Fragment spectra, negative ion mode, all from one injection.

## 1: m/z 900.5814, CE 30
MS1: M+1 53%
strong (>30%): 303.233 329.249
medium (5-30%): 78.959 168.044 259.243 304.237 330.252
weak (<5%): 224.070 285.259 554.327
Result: C51H83NO10P-; most likely C50H82NO8P as [M+HCOO]-. No structure assigned. Likely class: Glycerophospholipids. Retention time: 16.5 min.
Fragment ions: 554.327 C29H49NO7P- | 329.249 C22H33O2- | 303.233 C20H31O2- | 285.259 C21H33- | 259.243 C19H31- | 224.070 C7H15NO5P- | 168.044 C4H11NO4P- | 78.959 O3P-

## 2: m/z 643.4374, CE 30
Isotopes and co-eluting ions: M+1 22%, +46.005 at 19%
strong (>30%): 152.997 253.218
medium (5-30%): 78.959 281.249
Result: Head-group and chain ions give phosphatidic acid: PA 16:1_16:1, C35H65O8P, [M-H]-. Chain lengths come from the fragments; sn-positions and double-bond positions are open. Retention time: 16.7 min.
Fragment ions: 281.249 C18H33O2- | 253.218 C16H29O2- | 152.997 C3H6O5P- | 78.959 O3P-

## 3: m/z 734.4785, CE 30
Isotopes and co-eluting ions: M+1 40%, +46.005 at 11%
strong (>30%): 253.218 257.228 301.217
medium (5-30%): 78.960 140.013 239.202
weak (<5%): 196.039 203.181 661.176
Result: PE 16:1_20:5, C41H70NO8P, [M-H]-; phosphatidylethanolamine by its class-specific fragments. Chain lengths come from the fragments; sn-positions and double-bond positions are open. Retention time: 15.8 min.
Fragment ions: 301.217 C20H29O2- | 257.228 C19H29- | 253.218 C16H29O2- | 239.202 C15H27O2- | 203.181 C15H23- | 196.039 C5H11NO5P- | 140.013 C2H7NO4P- | 78.960 O3P-

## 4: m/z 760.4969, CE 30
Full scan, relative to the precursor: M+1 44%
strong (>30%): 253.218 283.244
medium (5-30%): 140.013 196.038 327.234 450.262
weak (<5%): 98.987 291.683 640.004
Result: PE 16:1_22:6, C43H72NO8P, [M-H]-; phosphatidylethanolamine by its class-specific fragments. Double-bond positions are not determined. Retention time: 16.6 min.
Fragment ions: 450.262 C21H41NO7P- | 327.234 C22H31O2- | 283.244 C21H31- | 253.218 C16H29O2- | 196.038 C5H11NO5P- | 140.013 C2H7NO4P-

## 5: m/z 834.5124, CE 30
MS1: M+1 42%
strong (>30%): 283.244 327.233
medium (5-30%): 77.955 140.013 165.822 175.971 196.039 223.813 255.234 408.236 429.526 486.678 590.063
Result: Head-group and chain ions give phosphatidylethanolamine: PE 22:6_22:6, C49H74NO8P, [M-H]-. Retention time: 15.8 min.
Fragment ions: 408.236 C29H30NO- | 327.233 C22H31O2- | 283.244 C21H31- | 255.234 C16H31O2- | 196.039 C5H11NO5P- | 140.013 C2H7NO4P-

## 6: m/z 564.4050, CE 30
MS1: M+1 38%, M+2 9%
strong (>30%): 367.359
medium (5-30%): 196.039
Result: Lipid: LPE 24:0 (C29H60NO7P, [M-H]-). Branching and the place of the chain on the backbone are not determined. Retention time: 16.8 min.
Fragment ions: 367.359 C24H47O2- (C5H12NO5P lost) | 196.039 C5H11NO5P-

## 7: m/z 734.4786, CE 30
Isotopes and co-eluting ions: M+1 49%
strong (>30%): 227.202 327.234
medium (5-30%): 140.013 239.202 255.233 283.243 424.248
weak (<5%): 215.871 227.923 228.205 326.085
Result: Level 3: PE 14:0_22:6 | C41H70NO8P | [M-H]-. Retention time: 16.5 min.
Fragment ions: 424.248 C19H39NO7P- | 327.234 C22H31O2- | 283.243 C21H31- | 255.233 C16H31O2- | 239.202 C15H27O2- | 227.202 C14H27O2- | 140.013 C2H7NO4P-

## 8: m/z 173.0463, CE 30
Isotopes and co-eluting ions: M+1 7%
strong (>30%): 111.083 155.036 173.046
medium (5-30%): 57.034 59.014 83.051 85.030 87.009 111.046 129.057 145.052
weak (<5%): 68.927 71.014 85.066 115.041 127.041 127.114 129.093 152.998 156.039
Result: Ion formula C7H9O5-; adduct and structure open. Retention time: 15.6 min.
Fragment ions: 173.046 C7H9O5- (precursor) | 155.036 C7H7O4- (H2O lost) | 145.052 C6H9O4- (CO lost) | 129.057 C6H9O3- (CO2 lost) | 127.041 C6H7O3- (CH2O2 lost) | 115.041 C5H7O3- (C2H2O2 lost) | 111.046 C6H7O2- (CH2O3 lost) | 87.009 C3H3O3- (C4H6O2 lost) | 85.066 C5H9O- (C2O4 lost) | 85.030 C4H5O2- (C3H4O3 lost) | 83.051 C5H7O- (C2H2O4 lost) | 71.014 C3H3O2- (C4H6O3 lost) | 59.014 C2H3O2- (C5H6O3 lost) | 57.034 C3H5O- (C4H4O4 lost)

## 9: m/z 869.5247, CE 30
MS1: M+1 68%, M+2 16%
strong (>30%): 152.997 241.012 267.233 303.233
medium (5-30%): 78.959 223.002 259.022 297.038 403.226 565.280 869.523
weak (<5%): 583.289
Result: C46H78O13P-; most likely C46H79O13P as [M-H]-. No structure assigned. Retention time: 16.6 min.
Fragment ions: 869.523 C46H78O13P- (precursor) | 583.289 C26H48O12P- | 565.280 C26H46O11P- | 403.226 C20H36O6P- | 303.233 C20H31O2- | 297.038 C9H14O9P- | 267.233 C17H31O2- | 259.022 C6H12O9P- | 241.012 C6H10O8P- | 223.002 C6H8O7P- | 152.997 C3H6O5P- | 78.959 O3P-

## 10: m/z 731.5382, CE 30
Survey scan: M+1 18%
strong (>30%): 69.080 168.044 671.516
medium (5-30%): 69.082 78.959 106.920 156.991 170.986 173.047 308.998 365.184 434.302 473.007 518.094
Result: [M+HCOO]- of SM 33:2;O2, C38H75N2O6P (rule-based lipid annotation). Only the total of carbons and double bonds is known. Retention time: 15.7 min.
Fragment ions: 671.516 C37H72N2O6P- (C2H4O2 lost) | 365.184 C15H30N2O6P- | 170.986 C6H4O4P- | 156.991 C2H6O6P- | 78.959 O3P-

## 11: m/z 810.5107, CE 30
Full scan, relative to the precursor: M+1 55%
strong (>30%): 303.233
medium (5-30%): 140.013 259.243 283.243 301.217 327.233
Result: PE 20:4_22:6, C47H74NO8P, [M-H]-; phosphatidylethanolamine by its class-specific fragments. Retention time: 16.3 min.
Fragment ions: 327.233 C22H31O2- | 303.233 C20H31O2- | 301.217 C20H29O2- | 283.243 C21H31- | 259.243 C19H31- | 140.013 C2H7NO4P-

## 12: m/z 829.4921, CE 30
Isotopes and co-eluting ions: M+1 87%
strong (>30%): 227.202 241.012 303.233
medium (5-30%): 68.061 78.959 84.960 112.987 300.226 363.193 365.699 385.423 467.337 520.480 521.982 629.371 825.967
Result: Lipid: PI 14:0_20:4 (C43H75O13P, [M-H]-). Retention time: 15.6 min.
Fragment ions: 629.371 C29H58O12P- | 467.337 C27H47O6- | 303.233 C20H31O2- | 241.012 C6H10O8P- | 227.202 C14H27O2- | 78.959 O3P-

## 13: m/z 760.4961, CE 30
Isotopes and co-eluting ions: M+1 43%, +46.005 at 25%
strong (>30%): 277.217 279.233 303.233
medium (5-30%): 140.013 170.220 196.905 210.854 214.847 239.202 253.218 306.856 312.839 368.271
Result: Lipid: PE 18:3_20:4 (C43H72NO8P, [M-H]-). Retention time: 16.1 min.
Fragment ions: 303.233 C20H31O2- | 279.233 C18H31O2- | 277.217 C18H29O2- | 253.218 C16H29O2- | 239.202 C15H27O2- | 140.013 C2H7NO4P-

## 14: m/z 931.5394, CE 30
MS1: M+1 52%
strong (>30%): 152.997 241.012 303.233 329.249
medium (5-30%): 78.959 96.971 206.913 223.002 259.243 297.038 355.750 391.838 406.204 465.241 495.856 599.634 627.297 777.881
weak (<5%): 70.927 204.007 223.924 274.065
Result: [M-H]- of PI 20:4_22:5, C51H81O13P (rule-based lipid annotation). Retention time: 15.7 min.
Fragment ions: 627.297 C31H48O11P- | 465.241 C25H38O6P- | 329.249 C22H33O2- | 303.233 C20H31O2- | 297.038 C9H14O9P- | 259.243 C19H31- | 241.012 C6H10O8P- | 223.002 C6H8O7P- | 152.997 C3H6O5P- | 78.959 O3P-

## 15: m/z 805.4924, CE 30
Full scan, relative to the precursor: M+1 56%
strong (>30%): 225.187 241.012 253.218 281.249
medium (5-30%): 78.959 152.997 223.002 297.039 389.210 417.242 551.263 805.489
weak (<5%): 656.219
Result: Lipid: PI 16:1_16:1 (C41H75O13P, [M-H]-). Retention time: 15.7 min.
Fragment ions: 805.489 C41H74O13P- (precursor) | 551.263 C25H44O11P- | 417.242 C21H38O6P- | 389.210 C19H34O6P- | 297.039 C9H14O9P- | 281.249 C18H33O2- | 253.218 C16H29O2- | 241.012 C6H10O8P- | 225.187 C14H25O2- | 223.002 C6H8O7P- | 152.997 C3H6O5P- | 78.959 O3P-

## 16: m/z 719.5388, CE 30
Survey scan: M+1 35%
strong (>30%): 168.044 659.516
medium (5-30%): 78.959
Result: sphingomyelin; SM 32:1;O2; C37H75N2O6P; [M+HCOO]-. Sum composition; the individual chains are not resolved. Retention time: 16.5 min.
Fragment ions: 659.516 C36H72N2O6P- (C2H4O2 lost) | 168.044 C4H11NO4P- | 78.959 O3P-

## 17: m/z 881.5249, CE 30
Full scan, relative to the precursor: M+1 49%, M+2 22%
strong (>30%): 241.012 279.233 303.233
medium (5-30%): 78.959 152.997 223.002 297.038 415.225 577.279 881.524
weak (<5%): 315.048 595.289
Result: C47H78O13P-; most likely C47H79O13P as [M-H]-. No structure assigned. Likely class: Glycerophospholipids. Retention time: 16.0 min.
Fragment ions: 881.524 C47H78O13P- (precursor) | 595.289 C27H48O12P- | 577.279 C27H46O11P- | 415.225 C21H36O6P- | 315.048 C9H16O10P- | 303.233 C20H31O2- | 297.038 C9H14O9P- | 279.233 C18H31O2- | 241.012 C6H10O8P- | 223.002 C6H8O7P- | 152.997 C3H6O5P- | 78.959 O3P-

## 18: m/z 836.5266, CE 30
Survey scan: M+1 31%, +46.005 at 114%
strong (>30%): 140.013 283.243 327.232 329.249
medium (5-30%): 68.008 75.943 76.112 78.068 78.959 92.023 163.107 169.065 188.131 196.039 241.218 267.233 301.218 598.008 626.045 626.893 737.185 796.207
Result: [M-H]- of PE 22:5_22:6, C49H76NO8P (rule-based lipid annotation). Retention time: 16.5 min.
Fragment ions: 329.249 C22H33O2- | 301.218 C20H29O2- | 283.243 C21H31- | 267.233 C17H31O2- | 241.218 C15H29O2- | 196.039 C5H11NO5P- | 140.013 C2H7NO4P- | 78.959 O3P-

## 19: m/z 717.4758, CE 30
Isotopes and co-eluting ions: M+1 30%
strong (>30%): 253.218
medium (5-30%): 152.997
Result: Head-group and chain ions give phosphatidylglycerol (or its isomer BMP): PG 16:1_16:1, C38H71O10P, [M-H]-. Retention time: 16.1 min.
Fragment ions: 253.218 C16H29O2- | 152.997 C3H6O5P-

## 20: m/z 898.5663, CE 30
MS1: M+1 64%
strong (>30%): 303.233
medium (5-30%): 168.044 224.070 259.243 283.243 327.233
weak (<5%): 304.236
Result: C51H81NO10P-; most likely C50H80NO8P as [M+HCOO]-. No structure assigned. Likely class: Glycerophospholipids. Retention time: 16.0 min.
Fragment ions: 327.233 C22H31O2- | 303.233 C20H31O2- | 283.243 C21H31- | 259.243 C19H31- | 224.070 C7H15NO5P- | 168.044 C4H11NO4P-

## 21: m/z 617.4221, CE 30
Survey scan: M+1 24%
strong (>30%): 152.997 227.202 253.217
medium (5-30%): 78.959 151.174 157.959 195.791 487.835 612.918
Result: Lipid: PA 14:0_16:1 (C33H63O8P, [M-H]-). Retention time: 16.6 min.
Fragment ions: 253.217 C16H29O2- | 227.202 C14H27O2- | 152.997 C3H6O5P- | 78.959 O3P-

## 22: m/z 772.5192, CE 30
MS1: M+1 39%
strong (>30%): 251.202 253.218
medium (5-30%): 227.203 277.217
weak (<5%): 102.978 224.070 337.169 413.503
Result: C41H75NO10P-; most likely C40H74NO8P as [M+HCOO]-. No structure assigned. Likely class: Glycerophospholipids. Retention time: 16.1 min.
Fragment ions: 277.217 C18H29O2- | 253.218 C16H29O2- | 251.202 C16H27O2- | 227.203 C14H27O2- | 224.070 C7H15NO5P-

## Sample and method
Organism or sample type: Homo sapiens
Instrument: Thermo Q Exactive Orbitrap
This injection: material: pancreatic cancer cells; extract: methanol/MTBE/water lipid extraction (upper MTBE phase); strain: MiaPaCa-2; chromatography: Reversed phase; Cadenza CD-C18 HPLC column (3.0 μm) 2.0 mm i.d. x 150 mm length (Imtakt, CD025)
Dataset: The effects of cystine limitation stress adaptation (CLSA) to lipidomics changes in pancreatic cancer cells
